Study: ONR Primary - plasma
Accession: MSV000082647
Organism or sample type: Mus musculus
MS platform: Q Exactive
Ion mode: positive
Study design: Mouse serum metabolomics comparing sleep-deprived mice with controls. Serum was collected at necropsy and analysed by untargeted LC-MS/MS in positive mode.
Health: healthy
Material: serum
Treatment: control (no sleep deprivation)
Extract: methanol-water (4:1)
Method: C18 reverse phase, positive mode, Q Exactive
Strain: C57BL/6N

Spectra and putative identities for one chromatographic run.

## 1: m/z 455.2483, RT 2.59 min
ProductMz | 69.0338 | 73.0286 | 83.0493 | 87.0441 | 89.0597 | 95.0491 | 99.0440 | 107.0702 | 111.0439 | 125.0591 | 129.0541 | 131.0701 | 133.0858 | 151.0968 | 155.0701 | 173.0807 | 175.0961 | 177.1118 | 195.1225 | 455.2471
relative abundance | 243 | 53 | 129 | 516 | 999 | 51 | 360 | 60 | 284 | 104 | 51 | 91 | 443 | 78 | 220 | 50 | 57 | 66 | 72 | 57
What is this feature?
The ion is C20H39O11+.
Peak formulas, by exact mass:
  69.0338 C4H5O+
  73.0286 C3H5O2+
  83.0493 C5H7O+
  87.0441 C4H7O2+
  89.0597 C4H9O2+
  95.0491 C6H7O+
  99.0440 C5H7O2+
  107.0702 C4H11O3+
  111.0439 C6H7O2+
  125.0591 C7H9O2+
  129.0541 C6H9O3+
  131.0701 C6H11O3+
  133.0858 C6H13O3+
  151.0968 C6H15O4+
  155.0701 C8H11O3+
  173.0807 C8H13O4+
  175.0961 C8H15O4+
  177.1118 C8H17O4+
  195.1225 C8H19O5+
  455.2471 C20H39O11+ (precursor)

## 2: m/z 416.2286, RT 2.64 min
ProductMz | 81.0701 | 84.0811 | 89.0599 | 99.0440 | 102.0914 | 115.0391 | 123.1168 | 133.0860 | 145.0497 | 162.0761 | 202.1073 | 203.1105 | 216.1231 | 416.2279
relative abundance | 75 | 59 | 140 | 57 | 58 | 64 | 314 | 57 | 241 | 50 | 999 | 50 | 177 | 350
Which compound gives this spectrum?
Likely formula C20H33NO8 ([M+H]+, ion C20H34NO8+).
Chance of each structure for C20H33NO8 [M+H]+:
  COC(=O)CCC(=O)OC1CC(C)(C)N(CCOC(=O)CCC(=O)O)C(C)(C)C1 (in silico) 0.21
  something else 0.79
Peak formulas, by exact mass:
  81.0701 C6H9+
  84.0811 C5H10N+
  89.0599 C4H9O2+
  99.0440 C5H7O2+
  102.0914 C5H12NO+
  115.0391 C5H7O3+
  123.1168 C9H15+
  133.0860 C6H13O3+
  145.0497 C6H9O4+
  162.0761 C6H12NO4+
  202.1073 C9H16NO4+
  216.1231 C10H18NO4+
  416.2279 C20H34NO8+ (precursor)

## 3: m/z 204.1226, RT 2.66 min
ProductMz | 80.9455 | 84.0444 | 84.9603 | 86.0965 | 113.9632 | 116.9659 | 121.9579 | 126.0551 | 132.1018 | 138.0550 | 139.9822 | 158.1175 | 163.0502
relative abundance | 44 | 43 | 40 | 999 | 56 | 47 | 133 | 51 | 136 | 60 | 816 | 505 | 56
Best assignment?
The ion is C9H18NO4+. Class: Carboxylic acids and derivatives.
Peak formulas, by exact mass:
  84.0444 C4H6NO+ (loss of C5H12O3)
  86.0965 C5H12N+ (loss of C4H6O4)
  126.0551 C6H8NO2+ (loss of C3H10O2)
  132.1018 C6H14NO2+ (loss of C3H4O2)
  138.0550 C7H8NO2+ (loss of C2H10O2)
  158.1175 C8H16NO2+ (loss of CH2O2)

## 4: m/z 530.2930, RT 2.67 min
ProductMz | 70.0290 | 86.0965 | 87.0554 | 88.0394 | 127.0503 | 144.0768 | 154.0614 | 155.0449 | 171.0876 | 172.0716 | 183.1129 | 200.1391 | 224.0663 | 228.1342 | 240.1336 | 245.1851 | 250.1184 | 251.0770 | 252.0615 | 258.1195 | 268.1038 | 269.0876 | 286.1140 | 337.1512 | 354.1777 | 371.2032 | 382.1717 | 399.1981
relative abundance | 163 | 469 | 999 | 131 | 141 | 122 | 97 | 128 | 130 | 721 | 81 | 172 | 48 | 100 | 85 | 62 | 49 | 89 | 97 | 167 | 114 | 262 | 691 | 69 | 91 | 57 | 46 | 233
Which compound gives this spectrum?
Likely formula C22H39N7O8 ([M+H]+, ion C22H40N7O8+). Class: Polypeptides.
Peak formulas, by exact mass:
  70.0290 C3H4NO+
  86.0965 C5H12N+
  87.0554 C3H7N2O+
  88.0394 C3H6NO2+
  127.0503 C5H7N2O2+
  144.0768 C5H10N3O2+
  154.0614 C6H8N3O2+
  155.0449 C6H7N2O3+
  171.0876 C6H11N4O2+
  172.0716 C6H10N3O3+
  183.1129 C9H15N2O2+
  200.1391 C9H18N3O2+
  224.0663 C9H10N3O4+
  228.1342 C10H18N3O3+
  240.1336 C11H18N3O3+
  245.1851 C12H25N2O3+
  250.1184 C12H16N3O3+
  252.0615 C10H10N3O5+
  258.1195 C9H16N5O4+
  269.0876 C10H13N4O5+
  286.1140 C10H16N5O5+
  337.1512 C15H21N4O5+ (loss of C7H19N3O3)
  354.1777 C15H24N5O5+ (loss of C7H16N2O3)
  371.2032 C15H27N6O5+ (loss of C7H13NO3)
  382.1717 C16H24N5O6+ (loss of C6H16N2O2)
  399.1981 C16H27N6O6+ (loss of C6H13NO2)

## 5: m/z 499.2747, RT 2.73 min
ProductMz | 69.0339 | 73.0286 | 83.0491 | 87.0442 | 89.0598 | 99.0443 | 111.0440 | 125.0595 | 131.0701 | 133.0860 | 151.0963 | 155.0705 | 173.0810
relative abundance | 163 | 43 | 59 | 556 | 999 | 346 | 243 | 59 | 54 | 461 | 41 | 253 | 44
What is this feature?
The ion is C22H43O12+.
Peak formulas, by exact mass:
  69.0339 C4H5O+
  73.0286 C3H5O2+
  83.0491 C5H7O+
  87.0442 C4H7O2+
  89.0598 C4H9O2+
  99.0443 C5H7O2+
  111.0440 C6H7O2+
  125.0595 C7H9O2+
  131.0701 C6H11O3+
  133.0860 C6H13O3+
  151.0963 C6H15O4+
  155.0705 C8H11O3+
  173.0810 C8H13O4+

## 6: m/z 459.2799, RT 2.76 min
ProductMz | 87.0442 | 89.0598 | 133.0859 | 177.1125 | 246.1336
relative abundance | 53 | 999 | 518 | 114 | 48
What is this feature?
decaethylene glycol, OCCOCCOCCOCCOCCOCCOCCOCCOCCOCCO; C20H42O11, [M+H]+. No standard was run. Class: Organooxygen compounds.
Chance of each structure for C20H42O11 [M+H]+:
  decaethylene glycol, OCCOCCOCCOCCOCCOCCOCCOCCOCCOCCO 0.91
  something else 0.09
Peak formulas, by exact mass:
  87.0442 C4H7O2+
  89.0598 C4H9O2+
  133.0859 C6H13O3+
  177.1125 C8H17O4+

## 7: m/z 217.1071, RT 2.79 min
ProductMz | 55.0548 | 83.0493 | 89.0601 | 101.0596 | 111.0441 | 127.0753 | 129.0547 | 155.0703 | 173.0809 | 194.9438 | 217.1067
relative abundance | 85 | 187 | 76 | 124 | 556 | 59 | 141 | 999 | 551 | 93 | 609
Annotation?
The ion is C10H17O5+.
Peak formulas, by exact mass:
  55.0548 C4H7+ (loss of C6H10O5)
  83.0493 C5H7O+ (loss of C5H10O4)
  89.0601 C4H9O2+ (loss of C6H8O3)
  101.0596 C5H9O2+ (loss of C5H8O3)
  111.0441 C6H7O2+ (loss of C4H10O3)
  127.0753 C7H11O2+ (loss of C3H6O3)
  129.0547 C6H9O3+ (loss of C4H8O2)
  155.0703 C8H11O3+ (loss of C2H6O2)
  173.0809 C8H13O4+ (loss of C2H4O)
  217.1067 C10H17O5+ (precursor)

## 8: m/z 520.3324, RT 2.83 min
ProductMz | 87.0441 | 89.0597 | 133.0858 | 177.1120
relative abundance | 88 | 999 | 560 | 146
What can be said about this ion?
C22H46O12, seen as [M+NH4]+. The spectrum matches undecaethylene glycol, OCCOCCOCCOCCOCCOCCOCCOCCOCCOCCOCCO (MSI level 2).
Peak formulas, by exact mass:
  87.0441 C4H7O2+
  89.0597 C4H9O2+
  133.0858 C6H13O3+
  177.1120 C8H17O4+

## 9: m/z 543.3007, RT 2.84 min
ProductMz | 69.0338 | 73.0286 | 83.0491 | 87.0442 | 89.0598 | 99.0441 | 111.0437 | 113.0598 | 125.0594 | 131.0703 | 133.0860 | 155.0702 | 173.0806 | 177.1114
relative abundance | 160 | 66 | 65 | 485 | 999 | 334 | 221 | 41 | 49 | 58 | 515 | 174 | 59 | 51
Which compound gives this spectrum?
Likely formula C24H46O13 ([M+H]+, ion C24H47O13+).
Chance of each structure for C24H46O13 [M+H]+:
  OCCOCCOCCOCCOCCOC1COC2C(OCCOCCOCCOCCO)COC12 (in silico) 0.09
  O=C(O)CCCCC(=O)OCCOCCOCCOCCOCCOCCOCCOCCOCCO 0.04
  something else 0.87
Peak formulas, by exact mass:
  69.0338 C4H5O+
  73.0286 C3H5O2+
  83.0491 C5H7O+
  87.0442 C4H7O2+
  89.0598 C4H9O2+
  99.0441 C5H7O2+
  111.0437 C6H7O2+
  113.0598 C6H9O2+
  125.0594 C7H9O2+
  131.0703 C6H11O3+
  133.0860 C6H13O3+
  155.0702 C8H11O3+
  173.0806 C8H13O4+
  177.1114 C8H17O4+

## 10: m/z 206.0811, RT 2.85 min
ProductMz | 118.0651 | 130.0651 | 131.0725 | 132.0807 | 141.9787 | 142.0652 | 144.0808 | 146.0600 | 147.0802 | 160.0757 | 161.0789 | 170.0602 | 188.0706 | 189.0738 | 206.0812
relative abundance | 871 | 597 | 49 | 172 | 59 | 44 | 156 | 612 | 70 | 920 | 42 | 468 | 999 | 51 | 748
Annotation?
Level 2: Indolelactic acid | C11H11NO3 | [M+H]+ | O=C(O)C(O)Cc1c[nH]c2ccccc12. (Organoheterocyclic compounds / Indoles and derivatives).
Peak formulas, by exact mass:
  118.0651 C8H8N+ (loss of C3H4O3)
  130.0651 C9H8N+ indolylmethyl (quinolinium)
  132.0807 C9H10N+ (loss of C2H2O3)
  142.0652 C10H8N+ (loss of CH2O2 + H2O)
  144.0808 C10H10N+ (loss of CH2O3)
  146.0600 C9H8NO+ (loss of C2H4O2)
  160.0757 C10H10NO+ (loss of CH2O2)
  170.0602 C11H8NO+ (loss of 2 H2O)
  188.0706 C11H10NO2+ (loss of H2O)
  206.0812 C11H12NO3+ (precursor)

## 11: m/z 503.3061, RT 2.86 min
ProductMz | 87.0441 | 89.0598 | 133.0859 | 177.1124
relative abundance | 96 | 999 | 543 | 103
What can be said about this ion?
Neutral formula C22H46O12 ([M+H]+); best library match undecaethylene glycol, SMILES OCCOCCOCCOCCOCCOCCOCCOCCOCCOCCOCCO. Belongs to Organooxygen compounds.
Peak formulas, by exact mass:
  87.0441 C4H7O2+
  89.0598 C4H9O2+
  133.0859 C6H13O3+
  177.1124 C8H17O4+

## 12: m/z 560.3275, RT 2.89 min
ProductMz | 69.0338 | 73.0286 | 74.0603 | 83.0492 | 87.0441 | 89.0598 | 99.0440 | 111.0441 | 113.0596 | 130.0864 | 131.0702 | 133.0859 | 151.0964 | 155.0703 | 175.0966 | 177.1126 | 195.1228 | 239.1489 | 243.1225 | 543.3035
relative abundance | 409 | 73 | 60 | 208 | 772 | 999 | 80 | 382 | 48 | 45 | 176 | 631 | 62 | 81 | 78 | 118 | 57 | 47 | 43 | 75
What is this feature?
Likely formula C24H46O13 ([M+NH4]+, ion C24H50NO13+).
Peak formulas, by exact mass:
  69.0338 C4H5O+
  73.0286 C3H5O2+
  83.0492 C5H7O+
  87.0441 C4H7O2+
  89.0598 C4H9O2+
  99.0440 C5H7O2+
  111.0441 C6H7O2+
  113.0596 C6H9O2+
  131.0702 C6H11O3+
  133.0859 C6H13O3+
  151.0964 C6H15O4+
  155.0703 C8H11O3+
  175.0966 C8H15O4+
  177.1126 C8H17O4+
  195.1228 C8H19O5+
  239.1489 C10H23O6+
  243.1225 C12H19O5+

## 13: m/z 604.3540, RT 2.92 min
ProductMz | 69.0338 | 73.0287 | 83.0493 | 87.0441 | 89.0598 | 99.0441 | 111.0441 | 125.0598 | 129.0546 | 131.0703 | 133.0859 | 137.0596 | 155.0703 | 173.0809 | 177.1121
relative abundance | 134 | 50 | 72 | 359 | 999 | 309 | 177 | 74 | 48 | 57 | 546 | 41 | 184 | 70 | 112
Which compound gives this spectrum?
Likely formula C26H50O14 ([M+NH4]+, ion C26H54NO14+).
Peak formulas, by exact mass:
  69.0338 C4H5O+
  73.0287 C3H5O2+
  83.0493 C5H7O+
  87.0441 C4H7O2+
  89.0598 C4H9O2+
  99.0441 C5H7O2+
  111.0441 C6H7O2+
  125.0598 C7H9O2+
  129.0546 C6H9O3+
  131.0703 C6H11O3+
  133.0859 C6H13O3+
  137.0596 C8H9O2+
  155.0703 C8H11O3+
  173.0809 C8H13O4+
  177.1121 C8H17O4+

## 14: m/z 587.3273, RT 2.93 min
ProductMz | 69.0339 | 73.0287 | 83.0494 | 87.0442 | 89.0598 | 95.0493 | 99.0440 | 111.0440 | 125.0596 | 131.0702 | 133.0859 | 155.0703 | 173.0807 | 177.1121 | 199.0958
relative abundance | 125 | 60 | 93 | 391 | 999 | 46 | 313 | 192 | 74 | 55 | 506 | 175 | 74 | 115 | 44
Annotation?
The ion is C26H51O14+.
Peak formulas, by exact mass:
  69.0339 C4H5O+
  73.0287 C3H5O2+
  83.0494 C5H7O+
  87.0442 C4H7O2+
  89.0598 C4H9O2+
  95.0493 C6H7O+
  99.0440 C5H7O2+
  111.0440 C6H7O2+
  125.0596 C7H9O2+
  131.0702 C6H11O3+
  133.0859 C6H13O3+
  155.0703 C8H11O3+
  173.0807 C8H13O4+
  177.1121 C8H17O4+
  199.0958 C10H15O4+

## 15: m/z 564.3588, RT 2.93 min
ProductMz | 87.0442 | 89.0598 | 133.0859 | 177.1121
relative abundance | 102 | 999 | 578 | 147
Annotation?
Level 2: dodecaethylene glycol | C24H50O13 | [M+NH4]+ | C(COCCOCCOCCOCCOCCOCCO)OCCOCCOCCOCCOCCO. Compound class: Organooxygen compounds.
Peak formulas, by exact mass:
  87.0442 C4H7O2+
  89.0598 C4H9O2+
  133.0859 C6H13O3+
  177.1121 C8H17O4+

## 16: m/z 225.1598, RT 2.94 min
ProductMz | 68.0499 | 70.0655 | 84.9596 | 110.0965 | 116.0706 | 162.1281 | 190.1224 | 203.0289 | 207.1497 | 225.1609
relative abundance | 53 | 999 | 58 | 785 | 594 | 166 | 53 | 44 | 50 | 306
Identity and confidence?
The ion is C12H21N2O2+.
Peak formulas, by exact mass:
  68.0499 C4H6N+ (loss of C8H15NO2)
  70.0655 C4H8N+ (loss of C8H13NO2)
  110.0965 C7H12N+ (loss of C5H9NO2)
  116.0706 C5H10NO2+ (loss of C7H11N)
  162.1281 C11H16N+ (loss of CH5NO2)
  190.1224 C12H16NO+ (loss of H2O + NH3)
  207.1497 C12H19N2O+ (loss of H2O)
  225.1609 C12H21N2O2+ (precursor)

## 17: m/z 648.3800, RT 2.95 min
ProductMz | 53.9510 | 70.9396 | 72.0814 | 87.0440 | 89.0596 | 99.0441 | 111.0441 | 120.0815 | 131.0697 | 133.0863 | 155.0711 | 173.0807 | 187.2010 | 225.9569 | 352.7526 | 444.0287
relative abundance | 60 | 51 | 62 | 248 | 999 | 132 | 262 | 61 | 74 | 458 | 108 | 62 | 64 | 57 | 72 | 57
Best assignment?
Likely formula C28H54O15 ([M+NH4]+, ion C28H58NO15+).
Chance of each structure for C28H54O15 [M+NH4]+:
  OCCOCCOCCOCCOCCOCCOC1COC2C(OCCOCCOCCOCCOCCO)COC12 (in silico) 0.14
  something else 0.86
Peak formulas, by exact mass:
  87.0440 C4H7O2+
  89.0596 C4H9O2+
  99.0441 C5H7O2+
  111.0441 C6H7O2+
  131.0697 C6H11O3+
  133.0863 C6H13O3+
  155.0711 C8H11O3+
  173.0807 C8H13O4+

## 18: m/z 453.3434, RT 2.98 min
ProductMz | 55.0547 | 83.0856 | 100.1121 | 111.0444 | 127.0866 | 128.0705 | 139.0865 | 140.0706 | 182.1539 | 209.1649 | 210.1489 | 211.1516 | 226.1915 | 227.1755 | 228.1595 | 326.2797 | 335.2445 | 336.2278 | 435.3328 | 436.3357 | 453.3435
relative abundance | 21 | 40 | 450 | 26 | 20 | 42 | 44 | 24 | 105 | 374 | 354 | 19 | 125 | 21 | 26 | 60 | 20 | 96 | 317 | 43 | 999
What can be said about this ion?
The ion is C24H45N4O4+. Class: Lactams.
Peak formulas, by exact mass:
  55.0547 C4H7+
  83.0856 C6H11+
  100.1121 C6H14N+
  111.0444 C6H7O2+
  127.0866 C6H11N2O+
  128.0705 C6H10NO2+
  139.0865 C7H11N2O+
  140.0706 C7H10NO2+
  182.1539 C11H20NO+
  209.1649 C12H21N2O+
  210.1489 C12H20NO2+
  226.1915 C12H24N3O+
  227.1755 C12H23N2O2+
  228.1595 C12H22NO3+
  326.2797 C18H36N3O2+ (loss of C6H9NO2)
  335.2445 C18H31N4O2+ (loss of C6H14O2)
  336.2278 C18H30N3O3+ (loss of C6H15NO)
  435.3328 C24H43N4O3+ (loss of H2O)
  453.3435 C24H45N4O4+ (precursor)

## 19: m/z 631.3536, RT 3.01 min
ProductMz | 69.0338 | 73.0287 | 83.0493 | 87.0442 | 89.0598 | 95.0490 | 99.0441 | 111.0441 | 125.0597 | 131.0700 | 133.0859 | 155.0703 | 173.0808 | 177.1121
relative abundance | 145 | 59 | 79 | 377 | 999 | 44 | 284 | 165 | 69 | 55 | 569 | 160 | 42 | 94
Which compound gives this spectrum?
The ion is C28H55O15+.
Peak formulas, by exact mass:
  69.0338 C4H5O+
  73.0287 C3H5O2+
  83.0493 C5H7O+
  87.0442 C4H7O2+
  89.0598 C4H9O2+
  95.0490 C6H7O+
  99.0441 C5H7O2+
  111.0441 C6H7O2+
  125.0597 C7H9O2+
  131.0700 C6H11O3+
  133.0859 C6H13O3+
  155.0703 C8H11O3+
  173.0808 C8H13O4+
  177.1121 C8H17O4+

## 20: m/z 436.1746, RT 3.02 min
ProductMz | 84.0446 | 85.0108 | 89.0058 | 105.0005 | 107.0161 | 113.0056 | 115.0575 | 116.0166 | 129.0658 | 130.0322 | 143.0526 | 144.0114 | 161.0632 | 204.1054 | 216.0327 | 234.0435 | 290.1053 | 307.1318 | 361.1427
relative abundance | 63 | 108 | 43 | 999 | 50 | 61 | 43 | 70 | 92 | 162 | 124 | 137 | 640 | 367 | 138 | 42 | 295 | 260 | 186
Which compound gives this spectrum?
Likely formula C17H29N3O8S ([M+H]+, ion C17H30N3O8S+). Class: Carboxylic acids and derivatives.
Chance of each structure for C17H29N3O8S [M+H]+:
  CCCCOC(=O)CCSCC(NC(=O)CCC(N)C(=O)O)C(=O)NCC(=O)O (in silico) 0.22
  something else 0.78
Peak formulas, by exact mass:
  84.0446 C4H6NO+
  85.0108 C4H5S+
  89.0058 C3H5OS+
  105.0005 C3H5O2S+
  107.0161 C3H7O2S+
  113.0056 C5H5OS+
  115.0575 C6H11S+
  116.0166 C4H6NOS+
  129.0658 C5H9N2O2+
  130.0322 C5H8NOS+
  143.0526 C7H11OS+
  144.0114 C5H6NO2S+
  161.0632 C7H13O2S+
  204.1054 C9H18NO2S+
  216.0327 C8H10NO4S+
  234.0435 C8H12NO5S+
  290.1053 C12H20NO5S+ (loss of C5H10N2O3)
  307.1318 C12H23N2O5S+ (loss of C5H7NO3)
  361.1427 C15H25N2O6S+ (loss of C2H5NO2)
